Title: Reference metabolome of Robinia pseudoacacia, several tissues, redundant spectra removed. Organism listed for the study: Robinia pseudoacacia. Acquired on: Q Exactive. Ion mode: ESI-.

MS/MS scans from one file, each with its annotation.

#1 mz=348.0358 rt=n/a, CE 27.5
304.120	2
285.040	4
187.134	15
141.129	9
119.035	2
113.024	1
101.025	3
89.024	5
85.030	1
72.993	1
71.014	3
61.988	100
60.017	1
59.014	37 C2H3O2-
Call: Level 4: C15H10NO9-.

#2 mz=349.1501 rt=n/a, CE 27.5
305.114	10
275.113	6 C12H19O7- loss of C3H6O2
269.047	1
201.113	1
185.082	8 C9H13O4-
131.071	24 C6H11O3-
101.024	1
85.066	5 C5H9O-
71.014	39 C3H3O2-
60.017	1
59.014	100 C2H3O2-
Call: Ion formula C15H25O9-; adduct and structure open. Estimated probability 0.99.

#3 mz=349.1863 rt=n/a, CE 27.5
349.186	69 C16H29O8- (precursor)
187.134	9 C10H19O3-
179.056	9 C6H11O6-
161.046	18 C6H9O5-
143.035	6 C6H7O4-
128.035	8
119.035	27 C4H7O4-
113.024	29 C5H5O3-
101.024	45 C4H5O3-
89.024	57 C3H5O3-
85.029	19 C4H5O2-
73.029	10 C3H5O2-
71.014	69 C3H3O2-
59.014	100 C2H3O2-
Call: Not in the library, but it fragments like 2-(6-hydroxy-2,6-dimethylocta-2,7-dienoxy)-6-(hydroxymethyl)oxane-3,4,5-triol (C=CC(C)(O)CCC=C(C)COC1OC(CO)C(O)C(O)C1O) offset by +18.0106 = +H2O. Ion formula C16H29O8-. Likely change: water added: a hydrated form, or a less dehydrated ion of the same compound.

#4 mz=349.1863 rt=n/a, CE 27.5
349.186	35 C16H29O8- (precursor)
187.134	9 C10H19O3-
179.056	8 C6H11O6-
161.046	18 C6H9O5-
128.035	7
119.035	27 C4H7O4-
113.024	28 C5H5O3-
101.024	43 C4H5O3-
89.024	62 C3H5O3-
85.030	19 C4H5O2-
73.029	8 C3H5O2-
72.993	6 C2HO3-
71.014	70 C3H3O2-
59.014	100 C2H3O2-
Call: Level 3: related to the [M-H]- ion of 2-(6-hydroxy-2,6-dimethylocta-2,7-dienoxy)-6-(hydroxymethyl)oxane-3,4,5-triol, C=CC(C)(O)CCC=C(C)COC1OC(CO)C(O)C(O)C1O, with +H2O (+18.0106 Da). That gives C16H29O8-. Most simply water added: a hydrated form, or a less dehydrated ion of the same compound, position undetermined.

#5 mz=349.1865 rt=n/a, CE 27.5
289.166	3
169.122	5
161.045	3
148.051	2
143.035	2
119.035	3
113.024	5 C5H5O3-
101.024	7 C4H5O3-
89.025	10 C3H5O3-
85.029	4
71.014	11 C3H3O2-
61.988	4
60.017	1
59.014	100 C2H3O2-
Call: Ion formula C16H29O8-; adduct and structure open. Likely class: Fatty Acyls. Estimated probability 1.00.

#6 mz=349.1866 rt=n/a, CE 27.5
289.166	2 C14H25O6- loss of C2H4O2
286.044	5
269.045	2
229.062	6
161.046	2 C6H9O5-
145.029	6
142.066	3
119.050	10
113.025	2 C5H5O3-
101.024	3 C4H5O3-
100.004	2
71.014	3 C3H3O2-
61.988	3
59.014	100 C2H3O2-
Call: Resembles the [M+CH3COO]- spectrum of 2-(hydroxymethyl)-6-[[(1R,4S)-2,2,4-trimethyl-3-oxabicyclo[2.2.2]octan-5-yl]oxy]oxane-3,4,5-triol (CC1(C)OC2(C)CCC1CC2OC1OC(CO)C(O)C(O)C1O, m/z 391.1974); the precursor differs by -C2H2O. That gives C14H26O6 ([M+CH3COO]-). Treat the relationship as a lead only.

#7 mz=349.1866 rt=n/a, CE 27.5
349.187	100 C16H29O8- (precursor)
269.082	3
187.134	55 C10H19O3-
169.123	5 C10H17O2-
141.129	27 C9H17O-
119.035	5 C4H7O4-
113.025	7 C5H5O3-
101.024	10 C4H5O3-
89.024	13 C3H5O3-
85.030	3 C4H5O2-
72.993	3 C2HO3-
71.014	17 C3H3O2-
61.988	9
59.014	32 C2H3O2-
Call: Ion formula C16H29O8-; adduct and structure open. Likely class: Fatty Acyls. Estimated probability 1.00.

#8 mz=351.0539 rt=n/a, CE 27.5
351.054	100 C16H15O7S- (precursor)
272.101	8
271.097	85 C16H15O4- loss of SO3
256.074	7
149.061	12 C9H9O2-
147.045	11 C9H7O2-
135.045	50 C8H7O2-
134.037	6
123.045	7 C7H7O2-
121.029	8 C7H5O2-
109.029	33 C6H5O2-
108.021	4
91.055	5 C7H7-
79.957	9
Call: C16H15O7S-; most likely C16H16O7S as [M-H]-. No structure assigned. Estimated probability 0.99.
Candidates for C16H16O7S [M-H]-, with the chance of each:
COc1ccc(C2COc3cc(O)ccc3C2)c(OS(=O)(=O)O)c1 (in silico) 11%
COc1ccc(C2COc3cc(OS(=O)(=O)O)ccc3C2)c(O)c1 (in silico) 4%
none of these 85%

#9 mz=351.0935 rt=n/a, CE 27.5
351.093	27 C13H19O11- (precursor)
221.067	7 C8H13O7-
161.046	15 C6H9O5-
129.020	28 C5H5O4-
119.035	20 C4H7O4-
113.024	25 C5H5O3-
101.024	40 C4H5O3-
95.014	9 C5H3O2-
89.024	45 C3H5O3-
85.030	20 C4H5O2-
73.029	11 C3H5O2-
71.014	63 C3H3O2-
61.988	25
59.014	100 C2H3O2-
Call: Ion formula C13H19O11-; adduct and structure open. Estimated probability 0.96.

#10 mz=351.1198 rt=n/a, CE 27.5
351.119	100 C16H19N2O7- (precursor)
307.130	87 C15H19N2O5- loss of CO2
289.119	28 C15H17N2O4- loss of CH2O3
264.124	11 C14H18NO4- loss of C2HNO3
235.084	17 C12H13NO4-•
168.066	11 C8H10NO3-
167.059	23 C8H9NO3-•
166.051	28 C8H8NO3-
152.035	15 C7H6NO3-
138.056	20 C7H8NO2-
136.041	11 C7H6NO2-
122.061	15 C7H8NO-
108.046	21 C6H6NO-
59.014	21 C2H3O2-
Call: Level 4: C16H20N2O7 | [M-H]-.

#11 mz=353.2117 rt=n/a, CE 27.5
353.211	100 C23H29O3- (precursor)
178.095	4
177.092	68 C11H13O2-
164.116	5
163.113	87 C11H15O-
96.960	6
79.957	1
Call: C23H29O3-; most likely C23H30O3 as [M-H]-. No structure assigned. Likely class: Benzene and substituted derivatives. Estimated probability 1.00.
Candidates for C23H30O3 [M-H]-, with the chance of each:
Cc1cc(Cc2cc(C)cc(C(C)(C)C=O)c2O)c(O)c(C(C)(C)C)c1 (in silico) 10%
Cc1cc(C(C)(C)C)cc(Cc2cc(C(C)(C)C)cc(C=O)c2O)c1O 9%
Cc1cc(Cc2cc(C=O)cc(C(C)(C)C)c2O)c(O)c(C(C)(C)C)c1 (in silico) 4%
bis(3-tert-butyl-2-hydroxy-5-methylphenyl)methanone, Cc1cc(C(=O)c2cc(C)cc(C(C)(C)C)c2O)c(O)c(C(C)(C)C)c1 3%
none of these 74%

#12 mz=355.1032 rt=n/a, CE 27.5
355.104	7 C16H19O9- (precursor)
209.066	14 C7H13O7-
193.051	25 C10H9O4-
176.043	6
175.040	100 C10H7O3-
163.040	11 C9H7O3-
160.017	67
134.037	12 C8H6O2-•
132.022	13
119.050	7 C8H7O-
85.029	9 C4H5O2-
75.009	7 C2H3O3-
71.014	5 C3H3O2-
59.014	11 C2H3O2-
Call: C16H19O9-; most likely C16H20O9 as [M-H]-. No structure assigned. Likely class: Cinnamic acids and derivatives. Estimated probability 0.98.
Candidates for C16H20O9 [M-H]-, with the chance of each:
COc1cc(C=CC(=O)OC2C(O)OC(CO)C(O)C2O)ccc1O 47%
HY-N2723, COc1cc(C=CC(=O)OCC2OC(O)C(O)C(O)C2O)ccc1O 4%
Feruloyl Hexoside, COc1cc(C=CC(=O)OC2OC(CO)C(O)C(O)C2O)ccc1O 4%
none of these 45%
